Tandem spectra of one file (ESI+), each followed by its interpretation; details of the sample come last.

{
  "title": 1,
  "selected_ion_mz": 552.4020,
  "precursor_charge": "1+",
  "ms2": [[62.086,120],[74.091,144],[104.107,970,"C5H14NO+"],[119.965,159],[184.073,999,"C5H15NO4P+"],[284.784,174],[334.677,166],[534.387,242],[552.403,863,"C28H59NO7P+ (precursor)"]]
}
[M+H]+ of LPC 20:0, C28H58NO7P (rule-based lipid annotation). Branching and the place of the chain on the backbone are not determined.

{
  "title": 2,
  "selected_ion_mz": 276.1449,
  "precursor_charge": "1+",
  "ms2": [[97.065,999,"C6H9O+"],[115.075,160,"C6H11O2+"],[127.013,114],[136.931,122],[139.075,115,"C8H11O2+"],[150.831,111],[157.085,504,"C8H13O3+"],[162.884,98]]
}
C12H22NO6+; most likely C12H18O6 as [M+NH4]+. No structure assigned. Class: Carboxylic acids and derivatives. Confidence 0.95.

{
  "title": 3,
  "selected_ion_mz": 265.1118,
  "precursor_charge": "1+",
  "ms2": [[112.895,219],[122.071,999,"C6H8N3+"],[144.047,265,"C6H10NOS+"],[180.903,40],[196.877,440],[219.082,135,"C11H13N3S+•"]]
}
Composition C12H17N4OS+; not identified further. Confidence 1.00.

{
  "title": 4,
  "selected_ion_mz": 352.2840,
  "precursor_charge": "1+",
  "ms2": [[57.070,50,"C4H9+"],[107.049,211,"C7H7O+"],[123.056,43],[149.059,178,"C9H9O2+"],[167.070,108,"C9H11O3+"],[223.132,999,"C13H19O3+"],[223.153,62],[279.194,260,"C17H27O3+ loss of C4H11N"]]
}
C21H38NO3+; most likely C21H34O3 as [M+NH4]+. No structure assigned. Confidence 0.95.
Ranked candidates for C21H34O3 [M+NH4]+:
butyl 3-(3,5-ditert-butyl-4-hydroxyphenyl)propanoate, CCCCOC(=O)CCc1cc(C(C)(C)C)c(O)c(C(C)(C)C)c1: 36%
CC(C)COC(=O)CCc1cc(C(C)(C)C)c(O)c(C(C)(C)C)c1: 4%
something else: 60%

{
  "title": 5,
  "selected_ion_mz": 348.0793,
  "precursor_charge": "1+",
  "ms2": [[104.107,132],[198.973,43],[221.018,186,"C10H6FN2OS+"],[280.091,999]]
}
Formula C16H14FN3O3S ([M+H]+), rings plus double bonds: 11. No structure assigned.

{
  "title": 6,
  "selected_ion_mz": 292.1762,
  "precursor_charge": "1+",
  "ms2": [[95.085,999,"C7H11+"],[113.095,90,"C7H13O+"],[118.086,168],[155.106,325,"C9H15O2+"],[175.119,82],[189.201,55],[215.127,816,"C11H19O4+ loss of C2H7NO2"]]
}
C13H26NO6+; most likely C13H22O6 as [M+NH4]+. No structure assigned. Class: Carboxylic acids and derivatives. Confidence 0.97.

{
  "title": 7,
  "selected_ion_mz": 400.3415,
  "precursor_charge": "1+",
  "ms2": [[60.081,47,"C3H10N+"],[63.094,28],[69.986,32],[85.028,250,"C4H5O2+"],[288.258,38],[338.193,45],[341.267,100,"C20H37O4+ loss of C3H9N"],[400.340,999,"C23H46NO4+ (precursor)"]]
}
acylcarnitine; CAR 16:0; C23H45NO4; [M+H]+. The spectrum gives chain length, not branching or attachment site.

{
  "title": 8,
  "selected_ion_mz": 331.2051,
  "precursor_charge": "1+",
  "ms2": [[98.984,45],[164.929,46],[210.185,544,"C13H24NO+"],[251.146,97,"C15H23OS+ loss of CH8N2O2"],[253.129,109],[268.170,57],[285.198,62,"C15H29N2OS+ loss of CH2O2"],[286.182,65,"C15H28NO2S+ loss of CH3NO"],[314.177,219,"C16H28NO3S+ loss of NH3"],[331.204,999,"C16H31N2O3S+ (precursor)"]]
}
Tentative composition C16H31N2O3S+. Confidence 0.65.

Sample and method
Organism: Homo sapiens
Instrument: Thermo Q Exactive Orbitrap
Run details: extract: butanol-methanol 1:1; material: prostate cancer cells; strain: CWR22res; genotype: THEM6 overexpression; chromatography: Reversed phase; Acquity CSH C18 (100 x 2.1mm, 1.7um); condition: CWR22res_T6_OE
Title: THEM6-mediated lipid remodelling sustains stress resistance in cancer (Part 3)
